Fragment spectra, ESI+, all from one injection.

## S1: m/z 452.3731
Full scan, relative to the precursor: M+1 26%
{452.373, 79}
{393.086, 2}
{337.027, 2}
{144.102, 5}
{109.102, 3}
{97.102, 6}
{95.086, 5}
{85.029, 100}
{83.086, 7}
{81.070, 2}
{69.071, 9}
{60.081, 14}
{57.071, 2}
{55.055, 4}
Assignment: Ion formula C27H50NO4+; adduct and structure open. Eluted at 205 s.
Fragment ions: 60.081 C3H10N+; 69.071 C5H9+; 83.086 C6H11+; 85.029 C4H5O2+; 95.086 C7H11+; 97.102 C7H13+; 144.102 C7H14NO2+; 452.373 C27H50NO4+ precursor

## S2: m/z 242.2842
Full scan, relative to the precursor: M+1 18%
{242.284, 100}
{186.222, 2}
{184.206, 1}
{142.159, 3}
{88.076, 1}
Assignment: Ion formula C16H36N+; adduct and structure open. Eluted at 216 s.
Fragment ions: 142.159 C9H20N+; 184.206 C12H26N+ loss of C4H10; 186.222 C12H28N+ loss of C4H8; 242.284 C16H36N+ precursor

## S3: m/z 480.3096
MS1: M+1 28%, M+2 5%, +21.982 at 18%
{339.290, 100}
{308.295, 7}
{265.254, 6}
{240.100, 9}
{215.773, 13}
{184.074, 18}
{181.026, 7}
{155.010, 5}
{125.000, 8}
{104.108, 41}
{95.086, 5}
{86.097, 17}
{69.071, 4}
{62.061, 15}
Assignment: Ion formula C23H47NO7P+; adduct and structure open. Eluted at 227 s.
Fragment ions: 62.061 C2H8NO+; 86.097 C5H12N+; 95.086 C7H11+; 104.108 C5H14NO+; 125.000 C2H6O4P+; 155.010 C3H8O5P+; 181.026 C5H10O5P+; 184.074 C5H15NO4P+; 240.100 C8H19NO5P+; 265.254 C18H33O+; 308.295 C20H38NO+; 339.290 C21H39O3+

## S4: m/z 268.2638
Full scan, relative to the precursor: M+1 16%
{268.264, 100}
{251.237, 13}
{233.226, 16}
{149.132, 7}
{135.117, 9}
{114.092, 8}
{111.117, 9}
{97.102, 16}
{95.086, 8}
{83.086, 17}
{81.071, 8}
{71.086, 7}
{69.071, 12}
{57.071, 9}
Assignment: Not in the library, but it fragments like FA 18:1 amide offset by -14.0157 = -CH2. So [M+H]+ of C17H33NO. Reads as one CH2 fewer (demethylated form or lower homolog). Eluted at 239 s.
Fragment ions: 57.071 C4H9+; 69.071 C5H9+; 71.086 C5H11+; 81.071 C6H9+; 83.086 C6H11+; 95.086 C7H11+; 97.102 C7H13+; 111.117 C8H15+; 114.092 C6H12NO+; 135.117 C10H15+; 233.226 C17H29+ loss of H2O + NH3; 251.237 C17H31O+ loss of NH3; 268.264 C17H34NO+ precursor

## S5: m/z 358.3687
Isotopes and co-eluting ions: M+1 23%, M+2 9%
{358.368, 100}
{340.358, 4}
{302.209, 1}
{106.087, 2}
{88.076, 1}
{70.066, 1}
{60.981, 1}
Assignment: Ion formula C22H48NO2+; adduct and structure open. Eluted at 250 s.
Fragment ions: 340.358 C22H46NO+ loss of H2O; 358.368 C22H48NO2+ precursor

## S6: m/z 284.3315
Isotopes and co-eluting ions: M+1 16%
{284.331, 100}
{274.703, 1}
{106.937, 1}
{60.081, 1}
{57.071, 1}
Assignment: Ion formula C19H42N+; adduct and structure open. Eluted at 256 s.
Fragment ions: 57.071 C4H9+; 60.081 C3H10N+; 284.331 C19H42N+ precursor

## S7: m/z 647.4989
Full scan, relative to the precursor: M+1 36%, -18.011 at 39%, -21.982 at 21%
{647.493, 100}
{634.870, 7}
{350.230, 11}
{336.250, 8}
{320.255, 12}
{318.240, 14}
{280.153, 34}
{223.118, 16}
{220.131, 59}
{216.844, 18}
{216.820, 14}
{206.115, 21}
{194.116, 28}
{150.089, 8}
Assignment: No confident match or formula. Eluted at 257 s.

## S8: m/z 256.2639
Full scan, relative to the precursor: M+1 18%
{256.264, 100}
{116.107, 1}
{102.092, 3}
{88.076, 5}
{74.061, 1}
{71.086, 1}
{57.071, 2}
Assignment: Putatively Palmitamide (C16H33NO, [M+H]+): CCCCCCCCCCCCCCCC(N)=O Branching and double-bond position are not determined by this spectrum. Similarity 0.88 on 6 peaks. Eluted at 263 s.
Fragment ions: 57.071 C4H9+; 71.086 C5H11+; 74.061 C3H8NO+; 88.076 C4H10NO+; 102.092 C5H12NO+; 116.107 C6H14NO+; 256.264 C16H34NO+ precursor

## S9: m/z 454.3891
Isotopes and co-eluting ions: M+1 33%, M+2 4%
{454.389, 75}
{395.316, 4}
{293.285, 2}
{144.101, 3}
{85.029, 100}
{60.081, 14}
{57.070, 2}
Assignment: CAR 20:1, C27H51NO4, [M+H]+; acylcarnitine by its class-specific fragments. Double-bond position and branching are not determined. Eluted at 266 s.
Fragment ions: 60.081 C3H10N+; 85.029 C4H5O2+; 454.389 C27H52NO4+ precursor

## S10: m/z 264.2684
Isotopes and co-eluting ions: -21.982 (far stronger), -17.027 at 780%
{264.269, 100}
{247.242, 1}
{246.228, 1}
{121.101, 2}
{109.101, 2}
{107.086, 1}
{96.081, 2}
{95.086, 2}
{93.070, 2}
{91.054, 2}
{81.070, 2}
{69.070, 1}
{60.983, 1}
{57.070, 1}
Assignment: Ion formula C18H34N+; adduct and structure open. Possibly formed in the source. Eluted at 275 s.
Fragment ions: 57.070 C4H9+; 69.070 C5H9+; 81.070 C6H9+; 91.054 C7H7+; 93.070 C7H9+; 95.086 C7H11+; 96.081 C6H10N+; 107.086 C8H11+; 109.101 C8H13+; 121.101 C9H13+; 247.242 C18H31+ loss of NH3; 264.269 C18H34N+ precursor

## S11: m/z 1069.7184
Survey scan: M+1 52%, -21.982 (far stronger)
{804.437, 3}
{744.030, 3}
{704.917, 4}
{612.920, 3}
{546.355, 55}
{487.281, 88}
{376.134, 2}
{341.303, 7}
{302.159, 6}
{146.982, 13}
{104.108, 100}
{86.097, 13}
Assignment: Ion formula C52H108N2NaO14P2+; adduct and structure open. Eluted at 278 s.
Fragment ions: 86.097 C5H12N+; 104.108 C5H14NO+; 146.982 C2H5NaO4P+; 302.159 C12H25NNaO6+

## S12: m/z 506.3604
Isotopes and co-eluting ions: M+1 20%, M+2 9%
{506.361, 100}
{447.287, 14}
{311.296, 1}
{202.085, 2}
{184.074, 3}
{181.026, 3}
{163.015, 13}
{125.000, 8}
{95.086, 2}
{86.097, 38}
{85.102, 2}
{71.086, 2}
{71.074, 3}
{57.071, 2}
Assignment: Ion formula C26H53NO6P+; adduct and structure open. Eluted at 280 s.
Fragment ions: 57.071 C4H9+; 71.086 C5H11+; 85.102 C6H13+; 86.097 C5H12N+; 95.086 C7H11+; 125.000 C2H6O4P+; 163.015 C5H8O4P+; 181.026 C5H10O5P+; 184.074 C5H15NO4P+; 202.085 C5H17NO5P+; 447.287 C23H44O6P+ loss of C3H9N; 506.361 C26H53NO6P+ precursor

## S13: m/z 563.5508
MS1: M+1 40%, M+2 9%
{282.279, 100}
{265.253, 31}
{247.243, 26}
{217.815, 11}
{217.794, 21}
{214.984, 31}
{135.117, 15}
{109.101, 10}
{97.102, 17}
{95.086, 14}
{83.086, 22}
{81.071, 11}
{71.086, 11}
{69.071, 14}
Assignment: Ion formula C36H71N2O2+; adduct and structure open. Eluted at 282 s.
Fragment ions: 69.071 C5H9+; 71.086 C5H11+; 81.071 C6H9+; 83.086 C6H11+; 95.086 C7H11+; 97.102 C7H13+; 109.101 C8H13+; 135.117 C10H15+; 247.243 C18H31+; 265.253 C18H33O+; 282.279 C18H36NO+

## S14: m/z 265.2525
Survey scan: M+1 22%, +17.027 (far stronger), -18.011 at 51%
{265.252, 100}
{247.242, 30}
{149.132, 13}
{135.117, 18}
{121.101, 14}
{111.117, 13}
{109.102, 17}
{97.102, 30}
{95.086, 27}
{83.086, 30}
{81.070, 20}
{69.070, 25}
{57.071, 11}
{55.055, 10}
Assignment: Ion formula C18H33O+; adduct and structure open. May be an in-source fragment of S13. Eluted at 282 s.
Fragment ions: 55.055 C4H7+; 57.071 C4H9+; 69.070 C5H9+; 81.070 C6H9+; 83.086 C6H11+; 95.086 C7H11+; 97.102 C7H13+; 109.102 C8H13+; 111.117 C8H15+; 121.101 C9H13+; 135.117 C10H15+; 149.132 C11H17+; 265.252 C18H33O+ precursor

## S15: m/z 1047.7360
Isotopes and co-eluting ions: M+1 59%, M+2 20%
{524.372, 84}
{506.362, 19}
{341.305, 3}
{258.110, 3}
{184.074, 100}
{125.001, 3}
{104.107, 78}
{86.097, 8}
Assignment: Ion formula C52H109N2O14P2+; adduct and structure open. Likely class: Glycerophospholipids. Eluted at 283 s.
Fragment ions: 86.097 C5H12N+; 104.107 C5H14NO+; 184.074 C5H15NO4P+; 506.362 C26H53NO6P+

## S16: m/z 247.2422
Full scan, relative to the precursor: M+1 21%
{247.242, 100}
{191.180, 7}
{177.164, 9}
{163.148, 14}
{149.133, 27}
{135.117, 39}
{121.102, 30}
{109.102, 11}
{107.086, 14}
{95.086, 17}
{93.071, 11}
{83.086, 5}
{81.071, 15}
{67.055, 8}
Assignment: Ion formula C18H31+; adduct and structure open. Eluted at 283 s.
Fragment ions: 67.055 C5H7+; 81.071 C6H9+; 83.086 C6H11+; 93.071 C7H9+; 95.086 C7H11+; 107.086 C8H11+; 109.102 C8H13+; 121.102 C9H13+; 135.117 C10H15+; 149.133 C11H17+ loss of C7H14; 163.148 C12H19+ loss of C6H12; 177.164 C13H21+ loss of C5H10; 191.180 C14H23+ loss of C4H8; 247.242 C18H31+ precursor

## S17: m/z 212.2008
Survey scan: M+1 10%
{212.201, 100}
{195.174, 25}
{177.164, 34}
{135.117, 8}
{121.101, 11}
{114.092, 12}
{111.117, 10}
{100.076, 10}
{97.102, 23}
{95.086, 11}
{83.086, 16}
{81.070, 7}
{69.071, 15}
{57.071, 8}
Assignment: Ion formula C13H26NO+; adduct and structure open. Eluted at 286 s.
Fragment ions: 57.071 C4H9+; 69.071 C5H9+; 81.070 C6H9+; 83.086 C6H11+; 95.086 C7H11+; 97.102 C7H13+; 100.076 C5H10NO+; 111.117 C8H15+; 114.092 C6H12NO+ loss of C7H14; 135.117 C10H15+ loss of C3H11NO; 177.164 C13H21+ loss of H2O + NH3; 195.174 C13H23O+ loss of NH3; 212.201 C13H26NO+ precursor

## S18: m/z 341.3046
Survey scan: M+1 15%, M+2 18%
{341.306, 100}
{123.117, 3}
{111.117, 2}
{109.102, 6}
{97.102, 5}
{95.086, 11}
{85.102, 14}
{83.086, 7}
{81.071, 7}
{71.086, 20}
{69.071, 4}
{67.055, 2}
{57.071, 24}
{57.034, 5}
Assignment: [M+H-H2O]+ of MG 18:0, C21H42O4. Eluted at 286 s.
Fragment ions: 57.034 C3H5O+; 57.071 C4H9+; 67.055 C5H7+; 69.071 C5H9+; 71.086 C5H11+; 81.071 C6H9+; 83.086 C6H11+; 85.102 C6H13+; 95.086 C7H11+; 97.102 C7H13+; 109.102 C8H13+; 111.117 C8H15+; 123.117 C9H15+; 341.306 C21H41O3+ precursor

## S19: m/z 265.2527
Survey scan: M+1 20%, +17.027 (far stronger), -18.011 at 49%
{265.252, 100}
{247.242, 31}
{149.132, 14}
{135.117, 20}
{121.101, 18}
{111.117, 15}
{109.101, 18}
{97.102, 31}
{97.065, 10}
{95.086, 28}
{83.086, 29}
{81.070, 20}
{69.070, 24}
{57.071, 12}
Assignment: Unassigned. Eluted at 305 s.

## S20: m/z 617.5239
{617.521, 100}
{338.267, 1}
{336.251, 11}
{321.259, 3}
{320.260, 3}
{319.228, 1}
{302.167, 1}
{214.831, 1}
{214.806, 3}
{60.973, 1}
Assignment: Unassigned. Eluted at 322 s.

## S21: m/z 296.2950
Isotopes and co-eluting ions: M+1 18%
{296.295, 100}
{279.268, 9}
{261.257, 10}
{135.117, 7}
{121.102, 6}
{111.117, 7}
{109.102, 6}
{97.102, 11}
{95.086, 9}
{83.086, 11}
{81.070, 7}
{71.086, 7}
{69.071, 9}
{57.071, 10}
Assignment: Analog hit: FA 22:1 amide | [M+H]+ | delta -42.0470 | -C3H6. Formula C19H37NO, [M+H]+. Probably C3H6 fewer (shorter chain); the site is not known. Eluted at 326 s.
Fragment ions: 57.071 C4H9+; 69.071 C5H9+; 71.086 C5H11+; 81.070 C6H9+; 83.086 C6H11+; 95.086 C7H11+; 97.102 C7H13+; 109.102 C8H13+; 111.117 C8H15+; 121.102 C9H13+; 135.117 C10H15+; 279.268 C19H35O+ loss of NH3; 296.295 C19H38NO+ precursor

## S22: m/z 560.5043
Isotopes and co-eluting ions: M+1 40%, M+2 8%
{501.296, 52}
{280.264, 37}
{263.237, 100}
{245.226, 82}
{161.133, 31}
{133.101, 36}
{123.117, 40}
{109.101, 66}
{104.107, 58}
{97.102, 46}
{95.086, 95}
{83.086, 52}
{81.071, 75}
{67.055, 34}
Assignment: Ion formula C36H66NO3+; adduct and structure open. Eluted at 328 s.
Fragment ions: 67.055 C5H7+; 81.071 C6H9+; 83.086 C6H11+; 95.086 C7H11+; 97.102 C7H13+; 104.107 C5H14NO+; 109.101 C8H13+; 123.117 C9H15+; 133.101 C10H13+; 161.133 C12H17+; 263.237 C18H31O+; 280.264 C18H34NO+

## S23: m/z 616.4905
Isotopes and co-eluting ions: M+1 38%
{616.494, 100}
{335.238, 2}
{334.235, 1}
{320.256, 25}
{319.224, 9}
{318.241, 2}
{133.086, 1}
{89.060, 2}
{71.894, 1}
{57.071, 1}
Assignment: No confident match or formula. Eluted at 335 s.

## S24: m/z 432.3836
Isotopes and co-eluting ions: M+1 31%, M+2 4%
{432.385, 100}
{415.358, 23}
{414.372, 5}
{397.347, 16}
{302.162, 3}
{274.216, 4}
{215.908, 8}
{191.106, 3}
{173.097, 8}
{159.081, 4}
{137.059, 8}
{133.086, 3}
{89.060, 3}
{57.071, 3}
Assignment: Ion formula C28H50NO2+; adduct and structure open. Eluted at 339 s.
Fragment ions: 57.071 C4H9+; 137.059 C8H9O2+; 159.081 C11H11O+; 173.097 C12H13O+; 397.347 C28H45O+ loss of H2O + NH3; 415.358 C28H47O2+ loss of NH3; 432.385 C28H50NO2+ precursor

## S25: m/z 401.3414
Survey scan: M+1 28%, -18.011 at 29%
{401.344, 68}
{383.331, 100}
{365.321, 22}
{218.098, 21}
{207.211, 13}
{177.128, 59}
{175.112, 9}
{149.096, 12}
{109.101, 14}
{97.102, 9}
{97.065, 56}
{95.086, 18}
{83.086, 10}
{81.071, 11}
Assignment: Formula C27H44O2, ion [M+H]+. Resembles 7-alpha-hydroxy-4-cholesten-3-one (CC(C)CCCC(C)C1CCC2C3C(O)CC4=CC(=O)CCC4(C)C3CCC12C) but not peak for peak; possibly an isomer. Could also be 7alpha-Hydroxy-4-cholesten-3-one (CC(C)CCCC(C)C1CCC2C3C(O)C=C4CC(=O)CCC4(C)C3CCC12C). Eluted at 354 s.
Fragment ions: 81.071 C6H9+; 83.086 C6H11+; 95.086 C7H11+; 97.065 C6H9O+; 109.101 C8H13+; 149.096 C10H13O+; 175.112 C12H15O+; 177.128 C12H17O+; 207.211 C15H27+; 365.321 C27H41+ loss of 2 H2O; 383.331 C27H43O+ loss of H2O; 401.344 C27H45O2+ precursor

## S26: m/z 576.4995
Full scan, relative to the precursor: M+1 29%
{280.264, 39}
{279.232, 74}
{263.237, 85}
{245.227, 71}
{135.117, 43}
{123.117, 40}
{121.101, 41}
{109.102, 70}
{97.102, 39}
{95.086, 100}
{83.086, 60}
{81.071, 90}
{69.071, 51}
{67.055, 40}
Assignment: Ion formula probably C36H66NO4+. Eluted at 355 s.
Fragment ions: 67.055 C5H7+; 69.071 C5H9+; 81.071 C6H9+; 83.086 C6H11+; 95.086 C7H11+; 97.102 C7H13+; 109.102 C8H13+; 121.101 C9H13+; 123.117 C9H15+; 135.117 C10H15+; 245.227 C18H29+; 263.237 C18H31O+; 279.232 C18H31O2+; 280.264 C18H34NO+

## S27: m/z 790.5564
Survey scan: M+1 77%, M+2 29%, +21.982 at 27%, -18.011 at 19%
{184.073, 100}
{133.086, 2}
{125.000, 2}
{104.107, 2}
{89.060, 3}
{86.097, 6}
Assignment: Likely formula C42H80NO10P ([M+H]+, ion C42H81NO10P+). Eluted at 358 s.
Fragment ions: 86.097 C5H12N+; 184.073 C5H15NO4P+

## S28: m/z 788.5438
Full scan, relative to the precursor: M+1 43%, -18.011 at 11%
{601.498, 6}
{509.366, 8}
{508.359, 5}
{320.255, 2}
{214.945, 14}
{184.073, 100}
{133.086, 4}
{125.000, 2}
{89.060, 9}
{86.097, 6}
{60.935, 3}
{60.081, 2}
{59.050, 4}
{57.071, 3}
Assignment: [M+H]+ of PS 36:2, C42H78NO10P. Eluted at 359 s.
Fragment ions: 59.050 C3H7O+; 86.097 C5H12N+; 184.073 C5H15NO4P+; 508.359 C29H51NO4P+; 601.498 C35H70O5P+

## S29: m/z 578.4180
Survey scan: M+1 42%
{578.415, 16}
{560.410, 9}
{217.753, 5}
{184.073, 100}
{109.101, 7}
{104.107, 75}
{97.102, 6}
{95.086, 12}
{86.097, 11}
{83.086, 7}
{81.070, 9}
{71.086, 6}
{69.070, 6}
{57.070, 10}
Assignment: Lipid: LPC 22:1 (C30H60NO7P, [M+H]+). Eluted at 360 s.
Fragment ions: 57.070 C4H9+; 69.070 C5H9+; 71.086 C5H11+; 81.070 C6H9+; 83.086 C6H11+; 86.097 C5H12N+; 95.086 C7H11+; 97.102 C7H13+; 104.107 C5H14NO+; 109.101 C8H13+; 184.073 C5H15NO4P+; 560.410 C30H59NO6P+ loss of H2O; 578.415 C30H61NO7P+ precursor

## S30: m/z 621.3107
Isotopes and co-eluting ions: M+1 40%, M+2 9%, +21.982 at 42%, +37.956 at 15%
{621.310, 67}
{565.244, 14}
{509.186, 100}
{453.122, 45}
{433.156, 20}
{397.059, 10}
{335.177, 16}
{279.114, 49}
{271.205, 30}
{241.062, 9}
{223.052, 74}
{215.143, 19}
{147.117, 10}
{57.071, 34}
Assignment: Likely formula C33H50O7P2 ([M+H]+, ion C33H51O7P2+). Eluted at 375 s.
Chance of each structure for C33H50O7P2 [M+H]+: 30% CC(C)(C)c1ccc(OP2OCC3(CO2)COP(=O)(Oc2ccc(C(C)(C)C)cc2C(C)(C)C)OC3)c(C(C)(C)C)c1; 4% CC(C)(C)c1ccc(OP2(=O)OCC3(CO2)COP(=O)(c2ccc(C(C)(C)C)cc2C(C)(C)C)OC3)c(C(C)(C)C)c1 (in silico); 66% not listed
Fragment ions: 57.071 C4H9+; 147.117 C11H15+; 223.052 C11H12O3P+; 279.114 C8H25O6P2+; 335.177 C12H33O6P2+; 433.156 C19H31O7P2+; 509.186 C25H35O7P2+; 621.310 C33H51O7P2+ precursor

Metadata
Sample origin: Mus musculus
Acquired on: Thermo Q Exactive HF-X Orbitrap
Preparation in this study: Flash-frozen liver crushed, extracted with water/methanol/MTBE with EquiSplash internal standard, reconstituted in IPA; RP C18 BEH LC, positive/negative switching, top 5 DDA on Q Exactive.
Method: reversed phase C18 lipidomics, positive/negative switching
Strain: C57BL/6J
Genotype: p53 K316P mutant
Extract: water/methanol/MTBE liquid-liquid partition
Material: liver
Title: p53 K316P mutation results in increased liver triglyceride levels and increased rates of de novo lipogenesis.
